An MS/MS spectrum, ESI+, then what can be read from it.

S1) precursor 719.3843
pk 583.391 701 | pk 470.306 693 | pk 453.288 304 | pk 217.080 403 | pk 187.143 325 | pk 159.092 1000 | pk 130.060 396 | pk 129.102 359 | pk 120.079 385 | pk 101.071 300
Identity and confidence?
Formula only (level 4): C41H47FN8O3, [M+H]+. Eluted at 449 s.
Peaks:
  187.143 C9H19N2O2+
  159.092 C7H12FN2O+
  130.060 C4H8N3O2+
  101.071 C4H9N2O+

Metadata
Organism or sample type: Mus musculus
Mass spectrometer: maXis
Preparation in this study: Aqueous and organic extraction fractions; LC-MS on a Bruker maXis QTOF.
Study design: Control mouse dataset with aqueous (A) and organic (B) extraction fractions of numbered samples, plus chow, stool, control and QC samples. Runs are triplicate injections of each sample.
Extract: aqueous
Title: Mouse dataset
